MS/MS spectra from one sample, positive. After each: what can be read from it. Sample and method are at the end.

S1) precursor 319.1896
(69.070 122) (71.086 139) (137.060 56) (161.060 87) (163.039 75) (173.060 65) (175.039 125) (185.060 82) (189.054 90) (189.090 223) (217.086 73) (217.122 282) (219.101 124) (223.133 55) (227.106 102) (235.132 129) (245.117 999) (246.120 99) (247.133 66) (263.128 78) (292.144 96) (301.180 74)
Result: C19H27O4+; most likely C19H26O4 as [M+H]+. No structure assigned. It comes off at 9.3 min.
Fragment ions: 301.180 = C19H25O3+ loss of H2O | 263.128 = C15H19O4+ loss of C4H8 | 247.133 = C15H19O3+ loss of C4H8O | 245.117 = C15H17O3+ loss of C4H10O | 235.132 = C14H19O3+ loss of C5H8O | 223.133 = C13H19O3+ loss of C6H8O | 219.101 = C13H15O3+ | 217.122 = C14H17O2+ | 217.086 = C13H13O3+ | 189.090 = C12H13O2+ | 189.054 = C11H9O3+ | 175.039 = C10H7O3+ | 173.060 = C11H9O2+ | 163.039 = C9H7O3+ | 161.060 = C10H9O2+ | 137.060 = C8H9O2+ | 71.086 = C5H11+ | 69.070 = C5H9+

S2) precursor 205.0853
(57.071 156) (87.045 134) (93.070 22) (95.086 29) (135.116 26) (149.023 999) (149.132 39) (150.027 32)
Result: The ion is C12H13O3+. It comes off at 9.3 min.
Fragment ions: 149.023 = C8H5O3+ loss of C4H8 | 87.045 = C4H7O2+ | 57.071 = C4H9+

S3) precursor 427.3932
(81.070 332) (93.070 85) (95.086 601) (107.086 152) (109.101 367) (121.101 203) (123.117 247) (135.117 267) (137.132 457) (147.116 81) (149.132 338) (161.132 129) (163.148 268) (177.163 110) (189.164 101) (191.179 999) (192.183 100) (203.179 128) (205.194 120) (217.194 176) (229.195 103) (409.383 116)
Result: C30H51O+; most likely C30H50O as [M+H]+. No structure assigned. Likely class: Prenol lipids. It comes off at 9.3 min.
Ranked candidates for C30H50O [M+H]+: Friedelin, CC1C(=O)CCC2C1(C)CCC1C2(C)CCC2(C)C3CC(C)(C)CCC3(C)CCC12C, p=0.48 | Germanicol, CC1(C)C=C2C3CCC4C5(C)CCC(O)C(C)(C)C5CCC4(C)C3(C)CCC2(C)CC1, p=0.08 | CC1C(=O)CCC2C1(C)CCC1(C)C3(C)CCC4(C)CCC(C)(C)CC4C3CCC21C, p=0.05 | CC1CC(C)(C)CC2C1CCC1(C)C3CCC4(C)C(C)C(=O)CCC4C3(C)CCC21C, p=0.03 | not listed, p=0.36
Fragment ions: 409.383 = C30H49+ loss of H2O | 229.195 = C17H25+ | 217.194 = C16H25+ | 205.194 = C15H25+ | 203.179 = C15H23+ | 191.179 = C14H23+ | 189.164 = C14H21+ | 177.163 = C13H21+ | 163.148 = C12H19+ | 161.132 = C12H17+ | 149.132 = C11H17+ | 147.116 = C11H15+ | 137.132 = C10H17+ | 135.117 = C10H15+ | 123.117 = C9H15+ | 121.101 = C9H13+ | 109.101 = C8H13+ | 107.086 = C8H11+ | 95.086 = C7H11+ | 93.070 = C7H9+ | 81.070 = C6H9+

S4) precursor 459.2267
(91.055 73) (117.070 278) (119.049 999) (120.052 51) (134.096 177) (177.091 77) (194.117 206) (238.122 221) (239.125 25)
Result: The ion is C28H31N2O4+. Likely class: Carboxylic acids and derivatives. It comes off at 9.3 min.
Fragment ions: 238.122 = C16H16NO+ | 194.117 = C11H16NO2+ | 177.091 = C11H13O2+ | 134.096 = C9H12N+ | 119.049 = C8H7O+ | 117.070 = C9H9+ | 91.055 = C7H7+

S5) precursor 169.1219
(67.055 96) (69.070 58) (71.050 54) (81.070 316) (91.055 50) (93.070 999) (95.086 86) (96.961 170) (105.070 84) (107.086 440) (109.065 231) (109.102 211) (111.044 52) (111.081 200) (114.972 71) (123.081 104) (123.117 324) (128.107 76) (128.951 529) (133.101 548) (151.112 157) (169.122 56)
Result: C10H17O2+; most likely C10H16O2 as [M+H]+. No structure assigned. It comes off at 9.0 min.
Fragment ions: 169.122 = C10H17O2+ (precursor) | 151.112 = C10H15O+ loss of H2O | 133.101 = C10H13+ loss of 2 H2O | 123.117 = C9H15+ loss of CH2O2 | 123.081 = C8H11O+ loss of C2H6O | 111.081 = C7H11O+ loss of C3H6O | 111.044 = C6H7O2+ loss of C4H10 | 109.102 = C8H13+ loss of C2H4O2 | 109.065 = C7H9O+ loss of C3H8O | 107.086 = C8H11+ loss of C2H6O2 | 105.070 = C8H9+ loss of C2H8O2 | 95.086 = C7H11+ loss of C3H6O2 | 93.070 = C7H9+ loss of C3H8O2 | 91.055 = C7H7+ loss of C3H10O2 | 81.070 = C6H9+ loss of C4H8O2 | 71.050 = C4H7O+ loss of C6H10O | 69.070 = C5H9+ | 67.055 = C5H7+

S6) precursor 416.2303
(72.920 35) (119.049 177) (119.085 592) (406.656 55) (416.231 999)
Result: C24H31N3NaO2+; most likely C24H31N3O2 as [M+Na]+. No structure assigned. This ion alone may not settle the call. It comes off at 9.2 min.
Fragment ions: 416.231 = C24H31N3NaO2+ (precursor) | 119.085 = C9H11+ | 119.049 = C8H7O+

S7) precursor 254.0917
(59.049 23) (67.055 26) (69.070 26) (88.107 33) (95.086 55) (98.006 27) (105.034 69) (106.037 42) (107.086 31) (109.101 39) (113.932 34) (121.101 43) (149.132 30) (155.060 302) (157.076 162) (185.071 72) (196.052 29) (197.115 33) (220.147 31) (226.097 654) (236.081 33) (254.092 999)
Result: C14H12N3O2+; most likely C14H11N3O2 as [M+H]+. No structure assigned. It comes off at 9.1 min.
Ranked candidates for C14H11N3O2 [M+H]+: Cc1nc(O)c(C=C2C=Nc3ccccc32)[nH]c1=O (in silico), p=0.23 | not listed, p=0.77
Fragment ions: 254.092 = C14H12N3O2+ (precursor) | 236.081 = C14H10N3O+ loss of H2O | 226.097 = C13H12N3O+ loss of CO | 185.071 = C11H9N2O+ loss of C3H3NO | 157.076 = C10H9N2+ loss of C4H3NO2 | 155.060 = C10H7N2+ loss of C4H5NO2 | 105.034 = C7H5O+ | 67.055 = C5H7+

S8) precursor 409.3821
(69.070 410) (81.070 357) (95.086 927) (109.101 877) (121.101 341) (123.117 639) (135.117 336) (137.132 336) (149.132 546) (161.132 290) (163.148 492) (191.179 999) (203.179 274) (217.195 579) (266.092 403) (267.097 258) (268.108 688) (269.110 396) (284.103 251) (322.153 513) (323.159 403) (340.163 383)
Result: The ion is C30H49+. It comes off at 9.0 min.
Fragment ions: 217.195 = C16H25+ | 203.179 = C15H23+ | 191.179 = C14H23+ | 163.148 = C12H19+ | 161.132 = C12H17+ | 149.132 = C11H17+ | 137.132 = C10H17+ | 135.117 = C10H15+ | 123.117 = C9H15+ | 121.101 = C9H13+ | 109.101 = C8H13+ | 95.086 = C7H11+ | 81.070 = C6H9+ | 69.070 = C5H9+

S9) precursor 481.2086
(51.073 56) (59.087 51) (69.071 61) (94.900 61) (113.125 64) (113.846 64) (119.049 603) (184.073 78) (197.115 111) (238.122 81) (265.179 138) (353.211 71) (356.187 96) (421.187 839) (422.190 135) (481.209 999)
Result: C28H30N2NaO4+; most likely C28H30N2O4 as [M+Na]+. No structure assigned. Likely class: Carboxylic acids and derivatives. This ion alone may not settle the call. It comes off at 9.2 min.
Fragment ions: 481.209 = C28H30N2NaO4+ (precursor) | 421.187 = C26H26N2NaO2+ loss of C2H4O2 | 356.187 = C21H26NO4+ | 238.122 = C16H16NO+ | 197.115 = C9H18NaO3+ | 184.073 = C10H11NNaO+ | 119.049 = C8H7O+ | 69.071 = C5H9+

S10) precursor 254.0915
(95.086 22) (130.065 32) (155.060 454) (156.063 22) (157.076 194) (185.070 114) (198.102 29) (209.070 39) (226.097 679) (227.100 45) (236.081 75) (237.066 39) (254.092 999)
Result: The ion is C14H12N3O2+. It comes off at 9.0 min.
Fragment ions: 254.092 = C14H12N3O2+ (precursor) | 237.066 = C14H9N2O2+ loss of NH3 | 236.081 = C14H10N3O+ loss of H2O | 226.097 = C13H12N3O+ loss of CO | 209.070 = C13H9N2O+ loss of CH3NO | 198.102 = C12H12N3+ loss of C2O2 | 185.070 = C11H9N2O+ loss of C3H3NO | 157.076 = C10H9N2+ loss of C4H3NO2 | 155.060 = C10H7N2+ loss of C4H5NO2 | 130.065 = C9H8N+

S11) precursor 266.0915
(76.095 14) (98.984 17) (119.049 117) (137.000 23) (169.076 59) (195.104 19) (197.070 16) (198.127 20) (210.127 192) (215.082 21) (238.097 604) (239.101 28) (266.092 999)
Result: The ion is C15H12N3O2+. May be an in-source fragment. It comes off at 9.2 min.
Fragment ions: 266.092 = C15H12N3O2+ (precursor) | 238.097 = C14H12N3O+ loss of CO | 169.076 = C11H9N2+ loss of C4H3NO2 | 119.049 = C8H7O+

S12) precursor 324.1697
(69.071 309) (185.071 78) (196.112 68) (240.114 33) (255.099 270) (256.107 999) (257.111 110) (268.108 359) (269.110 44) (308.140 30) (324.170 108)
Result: [M+H]+, C19H21N3O2, C=CC(C)(C)c1[nH]c2ccccc2c1C=C1NC(=O)C(C)NC1=O, neoechinulin A [level 2] Alternative with the same formula: C=CC(C)(C)c1[nH]c2ccccc2c1Cc1[nH]c(=O)c(C)nc1O. Compound class: Organic acids and derivatives / Carboxylic acids and derivatives. It comes off at 9.1 min.
Fragment ions: 324.170 = C19H22N3O2+ (precursor) | 268.108 = C15H14N3O2+ loss of C4H8 | 256.107 = C14H14N3O2+ loss of C5H8 | 255.099 = C14H13N3O2+• | 240.114 = C14H14N3O+ loss of C5H8O | 196.112 = C14H14N+ | 185.071 = C11H9N2O+ | 69.071 = C5H9+

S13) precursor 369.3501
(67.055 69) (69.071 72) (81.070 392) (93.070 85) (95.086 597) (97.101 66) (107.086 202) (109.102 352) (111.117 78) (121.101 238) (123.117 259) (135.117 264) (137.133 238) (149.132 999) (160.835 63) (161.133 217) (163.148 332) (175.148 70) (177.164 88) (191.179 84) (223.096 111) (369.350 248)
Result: The ion is C27H45+. Likely class: Steroids and steroid derivatives. It comes off at 9.1 min.
Fragment ions: 369.350 = C27H45+ (precursor) | 191.179 = C14H23+ | 177.164 = C13H21+ | 175.148 = C13H19+ | 163.148 = C12H19+ | 161.133 = C12H17+ | 149.132 = C11H17+ | 137.133 = C10H17+ | 135.117 = C10H15+ | 123.117 = C9H15+ | 121.101 = C9H13+ | 111.117 = C8H15+ | 109.102 = C8H13+ | 107.086 = C8H11+ | 97.101 = C7H13+ | 95.086 = C7H11+ | 93.070 = C7H9+ | 81.070 = C6H9+ | 69.071 = C5H9+ | 67.055 = C5H7+

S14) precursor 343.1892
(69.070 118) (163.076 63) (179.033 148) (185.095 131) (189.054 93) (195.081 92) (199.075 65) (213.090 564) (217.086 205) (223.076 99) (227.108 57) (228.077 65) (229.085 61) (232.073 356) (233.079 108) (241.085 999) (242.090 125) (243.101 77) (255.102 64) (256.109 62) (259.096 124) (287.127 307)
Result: C21H27O4+; most likely C21H26O4 as [M+H]+. No structure assigned. It comes off at 9.2 min.
Fragment ions: 287.127 = C17H19O4+ loss of C4H8 | 259.096 = C15H15O4+ loss of C6H12 | 255.102 = C16H15O3+ loss of C5H12O | 243.101 = C15H15O3+ | 241.085 = C15H13O3+ | 232.073 = C13H12O4+• | 229.085 = C14H13O3+ | 227.108 = C15H15O2+ | 217.086 = C13H13O3+ | 213.090 = C14H13O2+ | 199.075 = C13H11O2+ | 195.081 = C14H11O+ | 189.054 = C11H9O3+ | 185.095 = C13H13O+ | 179.033 = C9H7O4+ | 163.076 = C10H11O2+ | 69.070 = C5H9+

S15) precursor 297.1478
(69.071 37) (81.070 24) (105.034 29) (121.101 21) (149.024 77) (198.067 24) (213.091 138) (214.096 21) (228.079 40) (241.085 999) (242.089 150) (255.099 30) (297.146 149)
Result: The ion is C19H21O3+. It comes off at 9.3 min.
Fragment ions: 297.146 = C19H21O3+ (precursor) | 241.085 = C15H13O3+ loss of C4H8 | 213.091 = C14H13O2+ loss of C5H8O | 149.024 = C8H5O3+

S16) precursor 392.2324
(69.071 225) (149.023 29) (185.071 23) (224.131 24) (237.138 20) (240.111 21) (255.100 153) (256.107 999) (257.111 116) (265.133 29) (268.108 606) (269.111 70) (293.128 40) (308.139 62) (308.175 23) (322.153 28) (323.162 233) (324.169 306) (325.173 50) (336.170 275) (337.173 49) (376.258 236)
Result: C24H30N3O2+; most likely C24H29N3O2 as [M+H]+. No structure assigned. Likely class: Carboxylic acids and derivatives. It comes off at 9.2 min.
Ranked candidates for C24H29N3O2 [M+H]+: isoechinulin A, C=CC(C)(C)c1[nH]c2ccc(CC=C(C)C)cc2c1C=C1NC(=O)C(C)NC1=O, p=0.10 | Neoechinulin D, C=CC(C)(C)c1[nH]c2cc(CC=C(C)C)ccc2c1C=C1N=C(O)C(C)N=C1O, p=0.04 | not listed, p=0.86
Fragment ions: 336.170 = C20H22N3O2+ loss of C4H8 | 324.169 = C19H22N3O2+ loss of C5H8 | 323.162 = C19H21N3O2+• | 308.139 = C18H18N3O2+ loss of C6H12 | 268.108 = C15H14N3O2+ | 256.107 = C14H14N3O2+ | 255.100 = C14H13N3O2+• | 69.071 = C5H9+

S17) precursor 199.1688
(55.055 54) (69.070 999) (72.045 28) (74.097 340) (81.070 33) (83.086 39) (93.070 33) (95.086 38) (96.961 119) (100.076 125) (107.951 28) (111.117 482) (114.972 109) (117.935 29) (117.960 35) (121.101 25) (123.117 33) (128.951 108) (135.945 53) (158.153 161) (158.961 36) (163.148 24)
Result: C12H23O2+; most likely C12H22O2 as [M+H]+. No structure assigned. It comes off at 9.3 min.
Fragment ions: 111.117 = C8H15+ loss of C4H8O2 | 69.070 = C5H9+ | 55.055 = C4H7+

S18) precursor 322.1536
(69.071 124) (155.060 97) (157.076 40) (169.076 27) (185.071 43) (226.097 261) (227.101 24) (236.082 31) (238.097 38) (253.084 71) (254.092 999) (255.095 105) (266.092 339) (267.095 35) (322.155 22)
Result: The ion is C19H20N3O2+. Likely class: Indoles and derivatives. It comes off at 9.0 min.
Fragment ions: 322.155 = C19H20N3O2+ (precursor) | 266.092 = C15H12N3O2+ loss of C4H8 | 254.092 = C14H12N3O2+ loss of C5H8 | 226.097 = C13H12N3O+ loss of C6H8O | 185.071 = C11H9N2O+ | 157.076 = C10H9N2+ | 155.060 = C10H7N2+ | 69.071 = C5H9+

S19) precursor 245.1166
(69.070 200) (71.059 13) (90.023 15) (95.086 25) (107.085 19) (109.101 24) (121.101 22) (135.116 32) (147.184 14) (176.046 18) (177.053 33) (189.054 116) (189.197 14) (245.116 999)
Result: The ion is C15H17O3+. It comes off at 9.1 min.
Fragment ions: 245.116 = C15H17O3+ (precursor) | 189.054 = C11H9O3+ loss of C4H8 | 121.101 = C9H13+ | 109.101 = C8H13+ | 107.085 = C8H11+ | 95.086 = C7H11+ | 69.070 = C5H9+

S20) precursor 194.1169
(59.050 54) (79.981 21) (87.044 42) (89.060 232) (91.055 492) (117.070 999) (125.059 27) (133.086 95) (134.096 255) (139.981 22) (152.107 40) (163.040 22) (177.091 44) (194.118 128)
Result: The ion is C11H16NO2+. It comes off at 9.1 min.
Fragment ions: 194.118 = C11H16NO2+ (precursor) | 177.091 = C11H13O2+ loss of NH3 | 134.096 = C9H12N+ loss of C2H4O2 | 117.070 = C9H9+ loss of C2H7NO2 | 91.055 = C7H7+ | 87.044 = C4H7O2+ | 59.050 = C3H7O+

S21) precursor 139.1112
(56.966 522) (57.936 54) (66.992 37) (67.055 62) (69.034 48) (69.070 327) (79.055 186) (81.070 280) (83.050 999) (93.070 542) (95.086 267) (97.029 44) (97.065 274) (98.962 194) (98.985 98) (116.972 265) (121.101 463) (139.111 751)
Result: The ion is C9H15O+. It comes off at 9.2 min.
Ranked candidates for C9H14O [M+H]+: 2,4-Nonadienal, CCCCC=CC=CC=O, p=0.15 | Isophorone, CC1=CC(=O)CC(C)(C)C1, p=0.10 | CC(C)C1C=CC(=O)CC1, p=0.04 | not listed, p=0.71
Fragment ions: 139.111 = C9H15O+ (precursor) | 121.101 = C9H13+ loss of H2O | 97.065 = C6H9O+ loss of C3H6 | 95.086 = C7H11+ loss of C2H4O | 93.070 = C7H9+ loss of C2H6O | 83.050 = C5H7O+ loss of C4H8 | 81.070 = C6H9+ loss of C3H6O | 79.055 = C6H7+ loss of C3H8O | 69.070 = C5H9+ loss of C4H6O | 69.034 = C4H5O+ loss of C5H10 | 67.055 = C5H7+ loss of C4H8O

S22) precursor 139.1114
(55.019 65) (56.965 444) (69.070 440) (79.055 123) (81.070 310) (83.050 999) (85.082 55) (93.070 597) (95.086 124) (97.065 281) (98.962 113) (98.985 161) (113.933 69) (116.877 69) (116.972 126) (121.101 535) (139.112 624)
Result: The ion is C9H15O+. May be an in-source fragment. It comes off at 9.0 min.
Fragment ions: 139.112 = C9H15O+ (precursor) | 121.101 = C9H13+ loss of H2O | 97.065 = C6H9O+ loss of C3H6 | 95.086 = C7H11+ loss of C2H4O | 93.070 = C7H9+ loss of C2H6O | 83.050 = C5H7O+ loss of C4H8 | 81.070 = C6H9+ loss of C3H6O | 79.055 = C6H7+ loss of C3H8O | 69.070 = C5H9+ loss of C4H6O | 55.019 = C3H3O+ loss of C6H12

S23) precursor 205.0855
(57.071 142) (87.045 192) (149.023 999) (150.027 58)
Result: The ion is C12H13O3+. It comes off at 9.1 min.
Fragment ions: 149.023 = C8H5O3+ loss of C4H8 | 87.045 = C4H7O2+ | 57.071 = C4H9+

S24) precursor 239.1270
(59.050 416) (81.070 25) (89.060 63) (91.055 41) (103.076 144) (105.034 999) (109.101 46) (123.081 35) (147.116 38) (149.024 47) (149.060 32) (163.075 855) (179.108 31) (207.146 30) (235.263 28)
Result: C13H19O4+; most likely C13H18O4 as [M+H]+. No structure assigned. It comes off at 9.0 min.
Ranked candidates for C13H18O4 [M+H]+: 2-[2-(2-methoxyethoxy)ethoxy]-1-phenylethanone, COCCOCCOCC(=O)c1ccccc1, p=0.14 | 1-(2-hydroxypropoxy)propan-2-yl benzoate, CC(O)COCC(C)OC(=O)c1ccccc1, p=0.09 | not listed, p=0.77
Fragment ions: 163.075 = C10H11O2+ loss of C3H8O2 | 109.101 = C8H13+ | 105.034 = C7H5O+ | 103.076 = C5H11O2+ | 91.055 = C7H7+ | 89.060 = C4H9O2+ | 59.050 = C3H7O+

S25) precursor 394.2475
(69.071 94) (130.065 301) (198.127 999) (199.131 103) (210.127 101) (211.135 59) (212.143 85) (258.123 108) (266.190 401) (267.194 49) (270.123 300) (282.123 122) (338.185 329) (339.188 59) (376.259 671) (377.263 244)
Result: C24H32N3O2+; most likely C24H31N3O2 as [M+H]+. No structure assigned. Likely class: Carboxylic acids and derivatives. It comes off at 9.1 min.
Ranked candidates for C24H31N3O2 [M+H]+: tardioxopiperazine A, C=CC(C)(C)c1[nH]c2ccc(CC=C(C)C)cc2c1CC1N=C(O)C(C)N=C1O, p=0.24 | C=CC(C)(C)c1[nH]c2c(CC=C(C)C)cccc2c1CC1NC(=O)C(C)NC1=O, p=0.20 | CC(C)=CCC12CC3C(=O)NC(C)C(=O)N3C1(CC=C(C)C)Nc1ccccc12, p=0.05 | CC(C)=CCN1c2ccccc2C2(CC=C(C)C)CC3C(=O)NC(C)C(=O)N3C12, p=0.04 | not listed, p=0.47
Fragment ions: 282.123 = C16H16N3O2+ | 270.123 = C15H16N3O2+ | 266.190 = C19H24N+ | 258.123 = C14H16N3O2+ | 212.143 = C15H18N+ | 210.127 = C15H16N+ | 198.127 = C14H16N+ | 130.065 = C9H8N+ | 69.071 = C5H9+

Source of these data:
The study covers: Bacteria, Fungi
Acquired on: Q Exactive Plus
Run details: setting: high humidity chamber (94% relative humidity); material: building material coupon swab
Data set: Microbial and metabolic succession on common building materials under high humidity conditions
